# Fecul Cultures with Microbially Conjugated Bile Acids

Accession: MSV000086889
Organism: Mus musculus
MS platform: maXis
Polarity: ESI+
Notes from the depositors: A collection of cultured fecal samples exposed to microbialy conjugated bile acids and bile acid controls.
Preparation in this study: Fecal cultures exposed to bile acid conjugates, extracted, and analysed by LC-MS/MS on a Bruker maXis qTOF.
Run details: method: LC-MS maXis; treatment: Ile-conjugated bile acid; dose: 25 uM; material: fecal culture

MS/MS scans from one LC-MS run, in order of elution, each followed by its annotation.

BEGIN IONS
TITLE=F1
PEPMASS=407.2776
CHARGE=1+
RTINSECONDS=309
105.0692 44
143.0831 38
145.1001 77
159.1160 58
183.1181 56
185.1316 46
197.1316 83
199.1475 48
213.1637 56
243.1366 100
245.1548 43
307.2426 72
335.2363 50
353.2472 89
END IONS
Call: Level 3: C24H38O5 | [M+H]+ | 3-alpha-7-beta-12-keto or isomer | C(CC(C)C1CCC2C3C(O)CC4CC(O)CCC4(C)C3CC(=O)C12C)C(=O)O.
Peak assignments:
353.2472 = C24H33O2+ (loss of 3 H2O)
335.2363 = C24H31O+ (loss of H8O4)
307.2426 = C16H35O5+ (loss of C8H4)
213.1637 = C16H21+ (loss of C8H18O5)
199.1475 = C15H19+
197.1316 = C15H17+
185.1316 = C14H17+
159.1160 = C12H15+
145.1001 = C11H13+
143.0831 = C11H11+
105.0692 = C8H9+

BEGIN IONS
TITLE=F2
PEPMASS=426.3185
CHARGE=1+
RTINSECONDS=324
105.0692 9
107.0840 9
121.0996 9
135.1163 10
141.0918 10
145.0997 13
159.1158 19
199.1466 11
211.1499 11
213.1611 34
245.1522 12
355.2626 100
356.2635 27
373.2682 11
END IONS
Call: Tentative: cholic acid (C24H40O5, [M+NH4]+), CC(CCC(=O)O)C1CCC2C3C(O)CC4CC(O)CCC4(C)C3CC(O)C12C, or a close isomer.
Peak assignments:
355.2626 = C24H35O2+ (loss of H9NO3)
213.1611 = C16H21+
199.1466 = C15H19+
159.1158 = C12H15+
145.0997 = C11H13+
135.1163 = C10H15+
121.0996 = C9H13+
107.0840 = C8H11+
105.0692 = C8H9+

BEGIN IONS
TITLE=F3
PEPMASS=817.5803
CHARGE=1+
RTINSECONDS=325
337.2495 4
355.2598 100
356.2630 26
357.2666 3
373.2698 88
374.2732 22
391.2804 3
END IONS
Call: Ion formula C48H81O10+; adduct and structure open. Likely class: Steroids and steroid derivatives. Confidence 1.00.
Peak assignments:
373.2698 = C24H37O3+
355.2598 = C24H35O2+

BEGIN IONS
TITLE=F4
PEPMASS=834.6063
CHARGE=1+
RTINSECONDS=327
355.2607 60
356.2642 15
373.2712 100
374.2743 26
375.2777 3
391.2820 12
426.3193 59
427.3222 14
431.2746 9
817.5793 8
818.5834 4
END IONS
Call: Ion formula C48H84NO10+; adduct and structure open. Likely class: Steroids and steroid derivatives. Confidence 0.97.
Peak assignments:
817.5793 = C48H81O10+ (loss of NH3)
431.2746 = C26H39O5+
426.3193 = C24H44NO5+
391.2820 = C24H39O4+
373.2712 = C24H37O3+
355.2607 = C24H35O2+

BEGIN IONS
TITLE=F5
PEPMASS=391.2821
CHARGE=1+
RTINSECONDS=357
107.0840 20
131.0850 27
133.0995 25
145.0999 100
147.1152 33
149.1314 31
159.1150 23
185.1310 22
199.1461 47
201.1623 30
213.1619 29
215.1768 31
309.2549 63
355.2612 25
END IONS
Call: C24H38O4, seen as [M+H]+. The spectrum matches 12-Ketolithocholic acid, CC(CCC(=O)O)C1CCC2C3CCC4CC(O)CCC4(C)C3CC(=O)C12C (MSI level 2). Belongs to Steroids and steroid derivatives.
Peak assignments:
355.2612 = C24H35O2+ (loss of 2 H2O)
309.2549 = C23H33+ (loss of CH6O4)
215.1768 = C16H23+ (loss of C8H16O4)
213.1619 = C16H21+ (loss of C8H18O4)
201.1623 = C15H21+ (loss of C9H18O4)
199.1461 = C15H19+ (loss of C9H20O4)
185.1310 = C14H17+
159.1150 = C12H15+
149.1314 = C11H17+
147.1152 = C11H15+
145.0999 = C11H13+
133.0995 = C10H13+
131.0850 = C10H11+
107.0840 = C8H11+

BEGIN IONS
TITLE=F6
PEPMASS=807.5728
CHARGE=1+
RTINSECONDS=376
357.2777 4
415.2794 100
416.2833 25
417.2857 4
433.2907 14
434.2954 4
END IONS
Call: Ion formula C48H80NaO8+; adduct and structure open. Confidence 0.97.
Peak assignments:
357.2777 = C24H37O2+

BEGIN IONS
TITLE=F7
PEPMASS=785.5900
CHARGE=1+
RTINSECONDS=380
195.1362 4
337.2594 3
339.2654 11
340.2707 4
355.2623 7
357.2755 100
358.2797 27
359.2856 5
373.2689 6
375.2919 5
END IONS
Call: Ion formula C48H81O8+; adduct and structure open. Likely class: Steroids and steroid derivatives. Confidence 1.00.
Peak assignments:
373.2689 = C24H37O3+
357.2755 = C24H37O2+
355.2623 = C24H35O2+
339.2654 = C24H35O+
Candidates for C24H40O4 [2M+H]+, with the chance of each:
0.30 Deoxycholic acid, CC(CCC(=O)O)C1CCC2C3CCC4CC(O)CCC4(C)C3CC(O)C12C
0.13 ChenoDeoxyCholic acid, CC(CCC(=O)O)C1CCC2C3C(O)CC4CC(O)CCC4(C)C3CCC12C
0.05 Hyodeoxycholic acid, CC(CCC(=O)O)C1CCC2C3CC(O)C4CC(O)CCC4(C)C3CCC12C
0.04 CC(CCC(=O)O)C1CCC2C3CCC4CC(O)CCC4(C)C3C(O)CC12C
0.03 1beta,3alpha-Dihydroxy-5beta-cholan-24-oic Acid, CC(CCC(=O)O)C1CCC2C3CCC4CC(O)CC(O)C4(C)C3CCC12C
0.45 other
